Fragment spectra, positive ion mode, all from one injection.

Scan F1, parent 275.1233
strong (>30%): 70.0650 [C4H8N+] 84.0806 [C5H10N+] 112.0755 [C6H10NO+] 170.0809 [C8H12NO3+]
medium (5-30%): 84.0442 [C4H6NO+] 126.0913 [C7H12NO+] 130.0497 [C5H8NO3+] 130.0864 [C6H12NO2+] 152.0705 [C8H10NO2+] 197.0920 [C9H13N2O3+] 215.1021 [C9H15N2O4+] 257.1131 [C11H17N2O5+]
weak (<5%): 100.0755 101.0231 129.1020 [C6H13N2O+] 189.1226 233.1134 257.1497
Annotation: Ion C11H19N2O6+, likely [M+H]+ of C11H18N2O6; structure open. Class: Carboxylic acids and derivatives. RT = 100 s.
Ranked candidates for C11H18N2O6 [M+H]+: CC(=O)NC(CCCNC(=O)CCC(=O)O)C(=O)O (in silico): 0.07; CC(=O)NCCCC(NC(=O)CCC(=O)O)C(=O)O (in silico): 0.06; other: 0.87

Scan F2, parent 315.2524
strong (>30%): 69.0698 [C5H9+] 121.1010 [C9H13+] 139.1116 [C9H15O+] 203.1275 [C10H19O4+] 259.1894 [C14H27O4+]
medium (5-30%): 55.0543 [C4H7+] 57.0700 [C4H9+] 67.0541 [C5H7+] 79.0539 [C6H7+] 81.0697 [C6H9+] 83.0489 [C5H7O+] 84.0807 93.0696 [C7H9+] 95.0853 [C7H11+] 97.0646 [C6H9O+] 97.1009 [C7H13+] 111.1165 [C8H15+] 149.0962 [C10H13O+]
Annotation: Dibutyl sebacate, C18H34O4, [M+H]+, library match (level 2). SMILES CCCCOC(=O)CCCCCCCCC(=O)OCCCC. Compound class: Lipids and lipid-like molecules / Fatty Acyls. RT = 102 s

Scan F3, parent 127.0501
strong (>30%): 110.0235 [C5H4NO2+] 127.0499 [C5H7N2O2+ (precursor)]
medium (5-30%): 81.0698 84.0442 [C4H6NO+] 109.0394 [C5H5N2O+]
weak (<5%): 53.0388 54.0339 [C3H4N+] 56.0496 [C3H6N+] 57.0336 81.0333 82.0285 [C4H4NO+] 82.0651 84.0806 85.0281 85.0645 99.0918 109.0282 109.0645
Annotation: [M+H]+ of C5H6N2O2. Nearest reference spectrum Thymine, Cc1cnc(O)nc1O; the fit is partial, so an isomer is as likely. Belongs to Organoheterocyclic compounds > Diazines. RT = 102 s

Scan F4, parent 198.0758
strong (>30%): 70.0650 [C4H8N+] 198.0758 [C9H12NO4+ (precursor)]
medium (5-30%): 55.0180 [C3H3O+] 114.0547 [C5H8NO2+] 116.0705 [C5H10NO2+] 124.0756 [C7H10NO+] 152.0706 [C8H10NO2+] 170.0810 [C8H12NO3+]
weak (<5%): 67.0543 [C5H7+] 76.0391 [C2H6NO2+] 81.0334 81.0696 [C6H9+] 126.0544 [C6H8NO2+] 130.0497 138.0547 140.0816 180.0650 [C9H10NO3+]
Annotation: Ion formula C9H12NO4+; adduct and structure open. Class: Carboxylic acids and derivatives. RT = 100 s

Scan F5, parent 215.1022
strong (>30%): 70.0650 [C4H8N+] 72.0807 [C4H10N+] 116.0704 [C5H10NO2+] 198.0758 [C9H12NO4+]
medium (5-30%): 55.0544 [C4H7+] 100.0390 [C4H6NO2+] 114.0550 [C5H8NO2+] 124.0755 [C7H10NO+] 170.0809 [C8H12NO3+] 198.1120
weak (<5%): 55.0180 125.0706 [C6H9N2O+] 152.0708 169.0607 [C7H9N2O3+]
Annotation: Ion C9H15N2O4+, likely [M+H]+ of C9H14N2O4; structure open. Class: Carboxylic acids and derivatives. RT = 100 s.
Ranked candidates for C9H14N2O4 [M+H]+: NC(=O)CCC(=O)N1CCCC1C(=O)O (in silico): 0.18; other: 0.82

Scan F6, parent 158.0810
strong (>30%): 98.0599 [C5H8NO+] 140.0704 [C7H10NO2+]
medium (5-30%): 70.0650 [C4H8N+] 112.0755 [C6H10NO+] 112.1119 158.0808 [C7H12NO3+ (precursor)]
weak (<5%): 111.9685
Annotation: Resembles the [M+H-2H2O]+ spectrum of pantothenic acid (CC(C)(CO)C(O)C(=O)NCCC(=O)O, m/z 184.0968); the precursor differs by -C2H2. That gives C7H12NO3+. The formula is firmer than the structure. RT = 101 s

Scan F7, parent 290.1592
strong (>30%): 85.0282 [C4H5O2+] 111.0438 [C6H7O2+] 290.1591 [C13H24NO6+ (precursor)]
medium (5-30%): 55.0543 [C4H7+] 60.0809 [C3H10N+] 83.0489 [C5H7O+] 84.0806 86.0963 101.0595 [C5H9O2+] 129.0545 [C6H9O3+] 147.0650 181.0967 213.0750 [C10H13O5+] 231.0859 [C10H15O6+]
weak (<5%): 72.0806 144.1020 [C7H14NO2+]
Annotation: Lipid CAR 6:1;O2 (C13H23NO6, [M+H]+), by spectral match. The places of the oxygens and of any double bond are not determined. Compound class: acylcarnitine. RT = 101 s

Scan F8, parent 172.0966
strong (>30%): 69.0698 [C5H9+] 76.0391 [C2H6NO2+] 172.0965 [C8H14NO3+ (precursor)]
medium (5-30%): 60.0445 74.0235 [C2H4NO2+] 84.0807 [C5H10N+] 97.0647 [C6H9O+] 113.0595 126.0911 [C7H12NO+] 130.0861 [C6H12NO2+]
Annotation: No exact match. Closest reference: 3,4,5,6-Tetrahydrohippuric acid, O=C(O)C=NC(=O)C1CCCCC1 ([M+H]+ 184.0968), shifted by -12.0000 (-C). So [M+H]+ of C8H13NO3. Treat the relationship as a lead only. RT = 100 s

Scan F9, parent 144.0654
strong (>30%): 69.0334 [C4H5O+]
medium (5-30%): 98.0599 [C5H8NO+] 113.0291 144.0654 [C6H10NO3+ (precursor)]
weak (<5%): 70.0651 84.9596 98.0963 126.0370
Annotation: Ion formula C6H10NO3+; adduct and structure open. Class: Carboxylic acids and derivatives. RT = 101 s

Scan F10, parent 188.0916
strong (>30%): 70.0650 [C4H8N+] 85.0646 [C5H9O+] 98.0599 [C5H8NO+] 100.0755 [C5H10NO+] 116.0704 [C5H10NO2+] 142.0860 [C7H12NO2+] 142.1225 188.0920 [C8H14NO4+ (precursor)]
medium (5-30%): 67.0542 [C5H7+] 73.0283 [C3H5O2+] 86.0599 [C4H8NO+] 113.0596 [C6H9O2+] 114.0547 [C5H8NO2+] 124.0756 [C7H10NO+] 128.0704 [C6H10NO2+] 142.0496 [C6H8NO3+] 146.0808 [C6H12NO3+] 170.0806 [C8H12NO3+]
Annotation: Ion formula C8H14NO4+; adduct and structure open. Class: Carboxylic acids and derivatives. RT = 99 s

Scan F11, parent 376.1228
strong (>30%): 137.0594 [C8H9O2+] 165.0544 [C9H9O3+] 183.0648 [C9H11O4+]
medium (5-30%): 85.0283 [C4H5O2+] 123.0438 [C7H7O2+]
weak (<5%): 86.0962 141.0180
Annotation: Ion C15H22NO10+, likely [M+NH4]+ of C15H18O10; structure open. Class: Organooxygen compounds. RT = 99 s.
Ranked candidates for C15H18O10 [M+NH4]+: O=C(O)CCc1cc(O)cc(OC2OC(C(=O)O)C(O)C(O)C2O)c1: 0.08; O=C(CCc1cc(O)cc(O)c1)OC1OC(C(=O)O)C(O)C(O)C1O (in silico): 0.03; other: 0.89

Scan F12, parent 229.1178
strong (>30%): 70.0650 [C4H8N+] 116.0704 [C5H10NO2+] 142.0862 [C7H12NO2+] 184.0963 [C9H14NO3+] 212.0913 [C10H14NO4+]
medium (5-30%): 72.0806 [C4H10N+] 82.0648 [C5H8N+] 84.0806 [C5H10N+] 86.0598 [C4H8NO+] 111.0550 [C5H7N2O+] 114.0547 [C5H8NO2+] 114.0912 [C6H12NO+] 116.9658 124.0753 [C7H10NO+] 144.9608 183.0762 [C8H11N2O3+] 212.1260 229.1203 [C10H17N2O4+ (precursor)]
Annotation: Ion C10H17N2O4+, likely [M+H]+ of C10H16N2O4; structure open. Class: Carboxylic acids and derivatives. RT = 98 s

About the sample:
Sample origin: Mus musculus
Mass spectrometer: Q Exactive
Extract: 70% methanol
Material: feces
Genotype: wild type
Data set: BAAT knockout mouse metabolome
